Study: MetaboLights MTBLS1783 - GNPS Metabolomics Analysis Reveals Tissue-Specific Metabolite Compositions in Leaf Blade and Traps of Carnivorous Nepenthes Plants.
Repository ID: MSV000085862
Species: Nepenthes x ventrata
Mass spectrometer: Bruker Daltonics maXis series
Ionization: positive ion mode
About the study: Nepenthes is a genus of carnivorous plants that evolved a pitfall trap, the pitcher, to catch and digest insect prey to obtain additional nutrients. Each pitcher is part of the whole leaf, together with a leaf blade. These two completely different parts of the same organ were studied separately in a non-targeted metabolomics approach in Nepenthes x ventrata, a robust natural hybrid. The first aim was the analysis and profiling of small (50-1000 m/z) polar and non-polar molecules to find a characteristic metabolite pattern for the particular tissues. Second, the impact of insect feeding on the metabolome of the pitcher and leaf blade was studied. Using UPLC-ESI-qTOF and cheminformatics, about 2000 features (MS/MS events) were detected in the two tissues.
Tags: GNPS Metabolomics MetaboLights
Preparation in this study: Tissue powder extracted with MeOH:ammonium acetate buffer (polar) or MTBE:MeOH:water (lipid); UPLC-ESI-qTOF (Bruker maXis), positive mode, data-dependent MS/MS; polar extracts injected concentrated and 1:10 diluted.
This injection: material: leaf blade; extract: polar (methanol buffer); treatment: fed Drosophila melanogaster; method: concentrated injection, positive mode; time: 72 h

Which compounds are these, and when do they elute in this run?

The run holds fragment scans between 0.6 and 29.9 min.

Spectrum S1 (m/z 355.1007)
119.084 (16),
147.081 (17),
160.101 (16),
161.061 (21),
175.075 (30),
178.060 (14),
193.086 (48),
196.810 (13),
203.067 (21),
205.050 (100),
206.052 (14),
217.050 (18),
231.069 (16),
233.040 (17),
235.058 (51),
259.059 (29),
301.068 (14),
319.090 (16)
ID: Likely formula C16H18O9 ([M+H]+, ion C16H19O9+). Estimated probability 0.96. It comes off at 5.0 min.
Peaks: 147.081: C10H11O+; 175.075: C11H11O2+ (C5H8O7 lost); 193.086: C11H13O3+ (C5H6O6 lost); 205.050: C11H9O4+ (C5H10O5 lost); 217.050: C12H9O4+ (C4H10O5 lost); 235.058: C12H11O5+ (C4H8O4 lost); 259.059: C14H11O5+ (C2H8O4 lost); 301.068: C16H13O6+ (3 H2O lost)
Ranked candidates for C16H18O9 [M+H]+: Biflorin, Cc1cc(=O)c2c(O)c(C3OC(CO)C(O)C(O)C3O)c(O)cc2o1 0.47; Isobiflorin, Cc1cc(=O)c2c(O)cc(O)c(C3OC(CO)C(O)C(O)C3O)c2o1 0.06; COc1ccc2c(O)c(C3OC(CO)C(O)C(O)C3O)c(=O)oc2c1 0.05; something else 0.42

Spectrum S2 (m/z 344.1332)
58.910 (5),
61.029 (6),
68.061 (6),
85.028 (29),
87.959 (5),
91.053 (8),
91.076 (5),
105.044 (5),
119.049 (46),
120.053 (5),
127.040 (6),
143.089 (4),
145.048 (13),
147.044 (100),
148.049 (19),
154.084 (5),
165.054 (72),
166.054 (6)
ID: Likely formula C15H18O8 ([M+NH4]+, ion C15H22NO8+). Estimated probability 0.95. It comes off at 4.9 min.
Peaks: 85.028: C4H5O2+; 119.049: C8H7O+; 145.048: C6H9O4+ (C9H13NO4 lost); 147.044: C9H7O2+ (C6H15NO6 lost); 165.054: C9H9O3+ (C6H13NO5 lost)
Ranked candidates for C15H18O8 [M+NH4]+: Coumaroyl Hexoside, O=C(C=Cc1ccc(O)cc1)OC1OC(CO)C(O)C(O)C1O 0.05; O=C(O)C=Cc1ccccc1OC1OC(CO)C(O)C(O)C1O 0.04; O=C(C=Cc1ccccc1O)OC1OC(CO)C(O)C(O)C1O 0.04; something else 0.87

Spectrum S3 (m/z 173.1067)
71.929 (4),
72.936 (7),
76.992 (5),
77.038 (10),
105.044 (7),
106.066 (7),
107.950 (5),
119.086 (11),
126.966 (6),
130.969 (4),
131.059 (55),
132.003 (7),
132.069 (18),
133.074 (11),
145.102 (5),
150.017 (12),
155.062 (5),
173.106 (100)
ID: Composition C11H13N2+; not identified further. Estimated probability 0.99. It comes off at 5.4 min.
Peaks: 77.038: C6H5+ (C5H8N2 lost); 105.044: C6H5N2+ (C5H8 lost); 119.086: C9H11+ (C2H2N2 lost); 131.059: C8H7N2+ (C3H6 lost); 173.106: C11H13N2+ (precursor)

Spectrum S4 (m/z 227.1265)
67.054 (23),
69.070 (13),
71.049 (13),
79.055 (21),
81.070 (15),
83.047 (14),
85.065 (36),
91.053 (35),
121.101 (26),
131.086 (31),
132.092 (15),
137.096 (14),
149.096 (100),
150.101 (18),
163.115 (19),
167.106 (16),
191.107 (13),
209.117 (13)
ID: Likely formula C12H18O4 ([M+H]+, ion C12H19O4+). Estimated probability 0.92. It comes off at 5.5 min.
Peaks: 67.054: C5H7+ (C7H12O4 lost); 69.070: C5H9+ (C7H10O4 lost); 71.049: C4H7O+ (C8H12O3 lost); 79.055: C6H7+ (C6H12O4 lost); 81.070: C6H9+ (C6H10O4 lost); 85.065: C5H9O+ (C7H10O3 lost); 121.101: C9H13+ (C3H6O4 lost); 131.086: C10H11+ (C2H8O4 lost); 137.096: C9H13O+ (C3H6O3 lost); 149.096: C10H13O+ (C2H6O3 lost); 167.106: C10H15O2+ (C2H4O2 lost); 209.117: C12H17O3+ (H2O lost)
Ranked candidates for C12H18O4 [M+H]+: 12-hydroxyjasmonic acid, O=C(O)CC1CCC(=O)C1CC=CCCO 0.43; 4'-hydroxyjasmonic acid, CC(O)C=CCC1C(=O)CCC1CC(=O)O 0.08; 8-hydroxyjasmonic acid, CCC=CC(O)C1C(=O)CCC1CC(=O)O 0.04; something else 0.45

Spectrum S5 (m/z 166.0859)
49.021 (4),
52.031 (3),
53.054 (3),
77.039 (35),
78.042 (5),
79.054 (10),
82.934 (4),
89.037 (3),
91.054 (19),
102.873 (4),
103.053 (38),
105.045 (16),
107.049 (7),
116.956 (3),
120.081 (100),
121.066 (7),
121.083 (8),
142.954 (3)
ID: Best structure, with high confidence: Phenylalanine, NC(Cc1ccccc1)C(=O)O (C9H11NO2, [M+H]+). Estimated probability 0.90. It comes off at 2.8 min.
Peaks: 77.039: C6H5+ phenyl; 79.054: C6H7+ (*c1ccccc1); 91.054: C7H7+ benzyl/tropylium; 103.053: C8H7+ (CH5NO2 lost); 107.049: C7H7O+ (C2H5NO lost); 120.081: C8H10N+ phenylalanine immonium
Ranked candidates for C9H11NO2 [M+H]+: Phenylalanine, NC(Cc1ccccc1)C(=O)O 0.90; something else 0.10

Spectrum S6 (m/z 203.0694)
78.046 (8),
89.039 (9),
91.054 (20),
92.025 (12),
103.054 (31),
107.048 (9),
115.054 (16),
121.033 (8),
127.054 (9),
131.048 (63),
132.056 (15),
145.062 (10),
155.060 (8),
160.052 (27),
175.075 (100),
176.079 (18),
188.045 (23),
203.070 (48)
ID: Composition C12H11O3+; not identified further. Estimated probability 1.00. It comes off at 7.2 min.
Peaks: 89.039: C7H5+ (C5H6O3 lost); 91.054: C7H7+ (C5H4O3 lost); 92.025: C6H4O+•; 103.054: C8H7+ (C4H4O3 lost); 107.048: C7H7O+ (C5H4O2 lost); 115.054: C9H7+ (C3H4O3 lost); 127.054: C10H7+ (C2H4O3 lost); 131.048: C9H7O+ (C3H4O2 lost); 132.056: C9H8O+•; 175.075: C11H11O2+ (CO lost); 203.070: C12H11O3+ (precursor)

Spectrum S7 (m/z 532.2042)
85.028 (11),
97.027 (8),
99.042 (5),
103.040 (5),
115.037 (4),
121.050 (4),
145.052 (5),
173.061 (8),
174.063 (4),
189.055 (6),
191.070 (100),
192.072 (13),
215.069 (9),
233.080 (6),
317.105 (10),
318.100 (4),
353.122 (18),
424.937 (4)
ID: Likely formula C23H30O13 ([M+NH4]+, ion C23H34NO13+). Likely class: Organooxygen compounds. Estimated probability 0.92. It comes off at 4.4 min.
Peaks: 85.028: C4H5O2+; 97.027: C5H5O2+; 189.055: C11H9O3+; 191.070: C11H11O3+; 215.069: C13H11O3+; 233.080: C13H13O4+; 318.100: C9H20NO11+; 353.122: C17H21O8+ (C6H13NO5 lost)

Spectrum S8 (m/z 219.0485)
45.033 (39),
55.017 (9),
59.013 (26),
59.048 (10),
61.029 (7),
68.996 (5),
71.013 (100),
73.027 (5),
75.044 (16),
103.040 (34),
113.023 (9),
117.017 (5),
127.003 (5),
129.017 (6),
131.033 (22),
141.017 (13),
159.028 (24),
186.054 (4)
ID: Likely formula C8H10O7 ([M+H]+, ion C8H11O7+). Estimated probability 0.96. It comes off at 2.2 min.
Peaks: 45.033: C2H5O+ (C6H6O6 lost); 55.017: C3H3O+ (C5H8O6 lost); 59.013: C2H3O2+ (C6H8O5 lost); 59.048: C3H7O+ (C5H4O6 lost); 68.996: C3HO2+ (C5H10O5 lost); 71.013: C3H3O2+ (C5H8O5 lost); 75.044: C3H7O2+ (C5H4O5 lost); 113.023: C5H5O3+ (C3H6O4 lost); 127.003: C5H3O4+ (C3H8O3 lost); 131.033: C5H7O4+ (C3H4O3 lost); 141.017: C6H5O4+ (C2H6O3 lost); 159.028: C6H7O5+ (C2H4O2 lost)
Ranked candidates for C8H10O7 [M+H]+: dimethyl (2S,3S)-3-hydroxy-5-oxooxolane-2,3-dicarboxylate, COC(=O)C1OC(=O)CC1(O)C(=O)OC (in silico) 0.07; COC(=O)C(O)C1OC(=O)C(OC)=C1O (in silico) 0.03; something else 0.90

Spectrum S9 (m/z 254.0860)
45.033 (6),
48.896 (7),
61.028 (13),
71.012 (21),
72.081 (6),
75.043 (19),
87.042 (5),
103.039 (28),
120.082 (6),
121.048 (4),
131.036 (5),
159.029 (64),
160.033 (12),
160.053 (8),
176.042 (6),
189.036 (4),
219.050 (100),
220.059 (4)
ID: Likely formula C8H12O8 ([M+NH4]+, ion C8H16NO8+). Estimated probability 0.95. It comes off at 3.5 min.
Peaks: 45.033: C2H5O+; 61.028: C2H5O2+ (C6H11NO6 lost); 71.012: C3H3O2+ (C5H13NO6 lost); 75.043: C3H7O2+ (C5H9NO6 lost); 103.039: C4H7O3+ (C4H9NO5 lost); 121.048: C4H9O4+ (C4H7NO4 lost); 159.029: C6H7O5+ (C2H9NO3 lost); 219.050: C8H11O7+ (H2O + NH3 lost)
Ranked candidates for C8H12O8 [M+NH4]+: COC(=O)C(O)C(O)(C(=O)OC)C(=O)OC (in silico) 0.13; COC(=O)C(O)C(O)(CC(=O)O)C(=O)OC 0.09; something else 0.78

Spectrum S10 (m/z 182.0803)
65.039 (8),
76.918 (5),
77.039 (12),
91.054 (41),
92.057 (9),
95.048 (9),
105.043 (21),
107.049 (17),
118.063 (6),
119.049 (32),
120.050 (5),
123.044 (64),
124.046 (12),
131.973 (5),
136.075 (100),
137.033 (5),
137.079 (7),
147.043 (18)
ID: C9H11NO3, [M+H]+: Tyrosine or an isomer (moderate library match). NC(Cc1ccc(O)cc1)C(=O)O Ambiguous: 3-Hydroxyphenylalanine (NC(Cc1cccc(O)c1)C(=O)O) fits too. It comes off at 2.2 min.
Peaks: 65.039: C5H5+ (C4H7NO3 lost); 77.039: C6H5+ (C3H7NO3 lost); 91.054: C7H7+ (C2H5NO3 lost); 95.048: C6H7O+ (C3H5NO2 lost); 107.049: C7H7O+ (C2H5NO2 lost); 119.049: C8H7O+ (CH5NO2 lost); 123.044: C7H7O2+ (C2H5NO lost); 136.075: C8H10NO+ (CH2O2 lost); 147.043: C9H7O2+ (H2O + NH3 lost)

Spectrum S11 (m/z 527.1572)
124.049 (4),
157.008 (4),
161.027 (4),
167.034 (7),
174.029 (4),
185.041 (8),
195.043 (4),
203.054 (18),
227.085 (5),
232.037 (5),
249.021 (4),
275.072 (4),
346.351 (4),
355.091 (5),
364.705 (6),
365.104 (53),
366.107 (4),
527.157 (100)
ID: Composition C18H32NaO16+; not identified further. Estimated probability 1.00. It comes off at 1.8 min.
Peaks: 167.034: C8H7O4+; 185.041: C6H10NaO5+; 195.043: C13H7O2+; 203.054: C8H11O6+; 227.085: C18H11+; 249.021: C6H10NaO9+; 275.072: C9H16NaO8+; 365.104: C12H22NaO11+ (C6H10O5 lost); 527.157: C18H32NaO16+ (precursor)

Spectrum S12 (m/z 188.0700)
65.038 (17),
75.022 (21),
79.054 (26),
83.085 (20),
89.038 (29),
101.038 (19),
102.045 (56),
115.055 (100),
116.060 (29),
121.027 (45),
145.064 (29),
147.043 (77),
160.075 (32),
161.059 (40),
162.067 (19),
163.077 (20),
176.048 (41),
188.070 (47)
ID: Composition C11H10NO2+; not identified further. Estimated probability 0.96. It comes off at 6.3 min.
Peaks: 65.038: C5H5+ (C6H5NO2 lost); 79.054: C6H7+ (C5H3NO2 lost); 89.038: C7H5+ (C4H5NO2 lost); 101.038: C8H5+ (C3H5NO2 lost); 102.045: C8H6+•; 115.055: C9H7+ (C2H3NO2 lost); 145.064: C10H9O+ (HNCO lost); 147.043: C9H7O2+ (C2H3N lost); 160.075: C10H10NO+ (CO lost); 161.059: C10H9O2+ (HCN lost); 162.067: C10H10O2+•; 188.070: C11H10NO2+ (precursor)

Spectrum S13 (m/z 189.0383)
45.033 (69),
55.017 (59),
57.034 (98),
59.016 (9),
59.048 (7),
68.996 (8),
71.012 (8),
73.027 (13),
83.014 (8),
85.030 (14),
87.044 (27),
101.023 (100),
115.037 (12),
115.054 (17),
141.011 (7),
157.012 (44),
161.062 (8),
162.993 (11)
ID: Likely formula C7H8O6 ([M+H]+, ion C7H9O6+). Estimated probability 0.92. It comes off at 1.8 min.
Peaks: 45.033: C2H5O+ (C5H4O5 lost); 55.017: C3H3O+ (C4H6O5 lost); 57.034: C3H5O+ (C4H4O5 lost); 68.996: C3HO2+ (C4H8O4 lost); 71.012: C3H3O2+ (C4H6O4 lost); 87.044: C4H7O2+ (C3H2O4 lost); 101.023: C4H5O3+ (C3H4O3 lost); 157.012: C6H5O5+ (CH4O lost)
Ranked candidates for C7H8O6 [M+H]+: 5-(1-hydroxy-2-methoxyethyl)oxolane-2,3,4-trione, COCC(O)C1OC(=O)C(=O)C1=O 0.05; COC1=C(O)C(=O)OC1C(=O)CO (in silico) 0.04; COC(=O)C1OC(=O)C(O)=C1OC (in silico) 0.04; something else 0.87

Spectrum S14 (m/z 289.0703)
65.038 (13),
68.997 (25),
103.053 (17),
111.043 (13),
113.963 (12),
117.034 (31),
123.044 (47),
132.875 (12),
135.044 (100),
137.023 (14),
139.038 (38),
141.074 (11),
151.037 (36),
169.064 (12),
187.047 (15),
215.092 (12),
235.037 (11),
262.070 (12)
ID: Composition C15H13O6+; not identified further. Estimated probability 0.99. It comes off at 3.4 min.
Peaks: 65.038: C5H5+; 68.997: C3HO2+; 103.053: C8H7+ (C7H6O6 lost); 111.043: C6H7O2+ (C9H6O4 lost); 117.034: C8H5O+ (C7H8O5 lost); 123.044: C7H7O2+ (C8H6O4 lost); 135.044: C8H7O2+ (C7H6O4 lost); 137.023: C7H5O3+ (C8H8O3 lost); 139.038: C7H7O3+ (C8H6O3 lost); 169.064: C12H9O+ (C3H4O5 lost)
Ranked candidates: Epigallocatechin, Oc1cc(O)c2c(c1)OC(c1cc(O)c(O)c(O)c1)C(O)C2 as [M+H-H2O]+ 0.07; O=C1c2cc(O)cc(O)c2OCC1c1ccc(O)c(O)c1 as [M+H]+ 0.06; something else 0.87

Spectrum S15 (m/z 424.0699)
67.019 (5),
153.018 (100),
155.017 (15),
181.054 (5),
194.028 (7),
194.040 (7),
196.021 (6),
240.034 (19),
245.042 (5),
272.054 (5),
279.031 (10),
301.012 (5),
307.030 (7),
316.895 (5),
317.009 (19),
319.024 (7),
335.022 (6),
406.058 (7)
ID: Likely formula C18H17NO9S ([M+H]+, ion C18H18NO9S+). Estimated probability 0.92. It comes off at 5.0 min.
Peaks: 153.018: C7H5O4+; 155.017: C7H7O2S+; 240.034: C6H10NO9+ (C12H8S lost); 245.042: C17H9S+ (CH9NO9 lost); 272.054: C14H10NO5+ (C4H8O4S lost); 279.031: C13H11O5S+ (C5H7NO4 lost); 317.009: C15H9O6S+ (C3H9NO3 lost); 335.022: C15H11O7S+ (C3H7NO2 lost); 406.058: C18H16NO8S+ (H2O lost)
Ranked candidates for C18H17NO9S [M+H]+: NC(CSc1c(C2Oc3cc(O)cc(O)c3C(=O)C2O)ccc(O)c1O)C(=O)O (in silico) 0.11; NC(CSc1cc(C2Oc3cc(O)cc(O)c3C(=O)C2O)cc(O)c1O)C(=O)O (in silico) 0.03; something else 0.86

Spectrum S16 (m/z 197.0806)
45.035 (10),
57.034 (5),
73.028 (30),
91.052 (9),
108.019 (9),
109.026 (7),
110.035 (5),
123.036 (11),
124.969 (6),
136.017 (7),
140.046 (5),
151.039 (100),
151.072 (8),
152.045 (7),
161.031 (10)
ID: Likely formula C10H12O4 ([M+H]+, ion C10H13O4+). Estimated probability 0.91. It comes off at 3.8 min.
Peaks: 57.034: C3H5O+ (C7H8O3 lost); 73.028: C3H5O2+ (C7H8O2 lost); 151.039: C8H7O3+ (C2H6O lost)

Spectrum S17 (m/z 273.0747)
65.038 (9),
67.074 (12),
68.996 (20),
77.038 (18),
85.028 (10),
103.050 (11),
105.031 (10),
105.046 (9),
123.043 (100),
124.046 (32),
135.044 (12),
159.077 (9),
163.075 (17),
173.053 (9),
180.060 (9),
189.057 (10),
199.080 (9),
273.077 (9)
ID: Composition C15H13O5+; not identified further. Estimated probability 0.95. It comes off at 5.6 min.
Peaks: 65.038: C5H5+; 68.996: C3HO2+; 77.038: C6H5+ (C9H8O5 lost); 85.028: C4H5O2+ (C11H8O3 lost); 123.043: C7H7O2+ (C8H6O3 lost); 135.044: C8H7O2+ (C7H6O3 lost); 273.077: C15H13O5+ (precursor)

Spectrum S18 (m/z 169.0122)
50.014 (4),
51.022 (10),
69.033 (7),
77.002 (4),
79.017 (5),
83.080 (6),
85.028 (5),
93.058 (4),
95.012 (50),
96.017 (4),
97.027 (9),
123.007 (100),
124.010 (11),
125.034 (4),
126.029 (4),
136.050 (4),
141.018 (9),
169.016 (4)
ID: Likely formula C7H4O5 ([M+H]+, ion C7H5O5+). Estimated probability 0.91. It comes off at 2.2 min.
Peaks: 51.022: C4H3+ (C3H2O5 lost); 69.033: C4H5O+ (C3O4 lost); 79.017: C5H3O+ (C2H2O4 lost); 85.028: C4H5O2+ (C3O3 lost); 95.012: C5H3O2+ (C2H2O3 lost); 141.018: C6H5O4+ (CO lost)
Ranked candidates for C7H4O5 [M+H]+: 3-(2,5-dioxofuran-3-yl)prop-2-enoic acid, O=C(O)C=CC1=CC(=O)OC1=O 0.13; 6-hydroxy-3,4-dioxocyclohexa-1,5-diene-1-carboxylic acid, O=C(O)C1=CC(=O)C(=O)C=C1O 0.07; O=Cc1cc(C(=O)O)oc(=O)c1 (in silico) 0.05; 6-formyl-4-oxopyran-2-carboxylic acid, O=Cc1cc(=O)cc(C(=O)O)o1 0.04; O=Cc1ccc(C(=O)O)oc1=O (in silico) 0.03; something else 0.68

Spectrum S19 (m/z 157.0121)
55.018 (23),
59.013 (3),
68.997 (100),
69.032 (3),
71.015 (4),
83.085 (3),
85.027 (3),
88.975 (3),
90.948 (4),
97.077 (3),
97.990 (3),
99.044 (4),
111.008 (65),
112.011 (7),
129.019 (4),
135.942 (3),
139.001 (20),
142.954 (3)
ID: Likely formula C6H4O5 ([M+H]+, ion C6H5O5+). Estimated probability 0.96. It comes off at 2.1 min.
Peaks: 55.018: C3H3O+ (C3H2O4 lost); 68.997: C3HO2+ (C3H4O3 lost); 111.008: C5H3O3+ (CH2O2 lost); 129.019: C5H5O4+ (CO lost)
Ranked candidates for C6H4O5 [M+H]+: 4-hydroxy-6-oxopyran-2-carboxylic acid, O=C(O)c1cc(O)cc(=O)o1 0.09; 2-hydroxy-6-oxopyran-4-carboxylic acid, O=C(O)c1cc(O)oc(=O)c1 0.09; 4-hydroxy-6-oxopyran-3-carboxylic acid, O=C(O)c1coc(=O)cc1O 0.06; something else 0.76

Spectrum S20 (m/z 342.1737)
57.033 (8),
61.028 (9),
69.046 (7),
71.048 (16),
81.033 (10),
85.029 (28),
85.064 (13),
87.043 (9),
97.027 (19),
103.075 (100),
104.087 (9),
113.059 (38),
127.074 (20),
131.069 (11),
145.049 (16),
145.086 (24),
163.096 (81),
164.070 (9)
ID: Likely formula C13H24O9 ([M+NH4]+, ion C13H28NO9+). Likely class: Fatty Acyls. Estimated probability 0.94. It comes off at 4.5 min.
Peaks: 57.033: C3H5O+; 61.028: C2H5O2+; 71.048: C4H7O+; 81.033: C5H5O+; 85.029: C4H5O2+; 85.064: C5H9O+; 87.043: C4H7O2+; 103.075: C5H11O2+; 113.059: C6H9O2+; 131.069: C6H11O3+; 145.049: C6H9O4+ (C7H19NO5 lost); 145.086: C7H13O3+ (C6H15NO6 lost); 163.096: C7H15O4+ (C6H13NO5 lost); 164.070: C9H10NO2+ (C4H18O7 lost)

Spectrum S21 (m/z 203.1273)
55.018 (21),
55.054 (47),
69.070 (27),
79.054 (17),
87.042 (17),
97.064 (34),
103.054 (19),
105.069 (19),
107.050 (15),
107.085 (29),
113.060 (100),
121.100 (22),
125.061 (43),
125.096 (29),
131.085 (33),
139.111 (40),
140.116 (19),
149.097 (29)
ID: Composition C10H19O4+; not identified further. Estimated probability 0.99. It comes off at 4.4 min.
Peaks: 55.018: C3H3O+ (C7H16O3 lost); 55.054: C4H7+ (C6H12O4 lost); 69.070: C5H9+ (C5H10O4 lost); 79.054: C6H7+ (C4H12O4 lost); 97.064: C6H9O+ (C4H10O3 lost); 103.054: C8H7+ (C2H12O4 lost); 105.069: C8H9+ (C2H10O4 lost); 107.050: C7H7O+ (C3H12O3 lost); 107.085: C8H11+ (C2H8O4 lost); 113.060: C6H9O2+ (C4H10O2 lost); 121.100: C9H13+ (CH6O4 lost); 125.096: C8H13O+ (C2H6O3 lost); 131.085: C10H11+ (H8O4 lost); 139.111: C9H15O+ (CH2O2 + H2O lost)

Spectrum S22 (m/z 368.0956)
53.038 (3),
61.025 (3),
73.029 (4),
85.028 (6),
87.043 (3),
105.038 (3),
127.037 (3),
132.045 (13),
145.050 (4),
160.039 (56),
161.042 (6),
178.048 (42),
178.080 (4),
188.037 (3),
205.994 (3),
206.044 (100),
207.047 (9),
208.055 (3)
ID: Likely formula C16H17NO9 ([M+H]+, ion C16H18NO9+). Estimated probability 0.96. It comes off at 3.8 min.
Peaks: 85.028: C4H5O2+; 132.045: C8H6NO+; 160.039: C9H6NO2+; 178.048: C9H8NO3+ (C7H10O6 lost); 206.044: C10H8NO4+ (C6H10O5 lost)
Ranked candidates for C16H17NO9 [M+H]+: Xanthurenate-8-O-glucoside, O=C(O)c1cc(O)c2cccc(OC3OC(CO)C(O)C(O)C3O)c2n1 0.16; something else 0.84

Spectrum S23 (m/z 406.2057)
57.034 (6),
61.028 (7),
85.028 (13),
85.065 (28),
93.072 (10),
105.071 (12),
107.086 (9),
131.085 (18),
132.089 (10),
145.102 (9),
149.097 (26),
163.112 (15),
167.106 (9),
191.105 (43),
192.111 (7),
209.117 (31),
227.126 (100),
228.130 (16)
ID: [M+NH4]+ of C18H28O9. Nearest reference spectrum 12:4+3O fatty acyl hexoside, O=C(O)CC1CCC(=O)C1CC=CCCOC1OC(CO)C(O)C(O)C1O; the fit is partial, so an isomer is as likely. It comes off at 5.5 min.
Peaks: 61.028: C2H5O2+; 85.028: C4H5O2+; 85.065: C5H9O+; 107.086: C8H11+; 131.085: C10H11+; 145.102: C11H13+; 163.112: C11H15O+; 167.106: C10H15O2+; 191.105: C12H15O2+; 209.117: C12H17O3+ (C6H15NO6 lost); 227.126: C12H19O4+ (C6H13NO5 lost)

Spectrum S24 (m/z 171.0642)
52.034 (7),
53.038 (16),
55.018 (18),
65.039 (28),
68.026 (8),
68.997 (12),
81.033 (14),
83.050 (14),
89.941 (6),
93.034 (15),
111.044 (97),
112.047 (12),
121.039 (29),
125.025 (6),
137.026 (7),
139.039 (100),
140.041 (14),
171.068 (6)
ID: Composition C8H11O4+; not identified further. Estimated probability 1.00. It comes off at 3.3 min.
Peaks: 53.038: C4H5+ (C4H6O4 lost); 55.018: C3H3O+ (C5H8O3 lost); 65.039: C5H5+ (C3H6O4 lost); 68.997: C3HO2+ (C5H10O2 lost); 81.033: C5H5O+ (C3H6O3 lost); 83.050: C5H7O+ (C3H4O3 lost); 93.034: C6H5O+ (C2H6O3 lost); 111.044: C6H7O2+ (C2H4O2 lost); 139.039: C7H7O3+ (CH4O lost)

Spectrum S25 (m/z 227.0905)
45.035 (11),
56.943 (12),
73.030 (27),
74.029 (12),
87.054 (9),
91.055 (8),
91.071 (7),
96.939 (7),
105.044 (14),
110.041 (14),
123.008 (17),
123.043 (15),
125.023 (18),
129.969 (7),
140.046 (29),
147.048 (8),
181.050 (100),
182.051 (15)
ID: Composition C11H15O5+; not identified further. Estimated probability 0.97. It comes off at 4.2 min.
Peaks: 125.023: C6H5O3+ (C5H10O2 lost); 140.046: C7H8O3+•; 181.050: C9H9O4+ (C2H6O lost)
Ranked candidates for C11H14O5 [M+H]+: COc1cc(C(=O)CCO)cc(OC)c1O 0.14; ethyl 5-hydroxy-2,7-dimethyl-6-oxooxepine-4-carboxylate, CCOC(=O)C1=C(O)C(=O)C(C)OC(C)=C1 0.04; something else 0.82
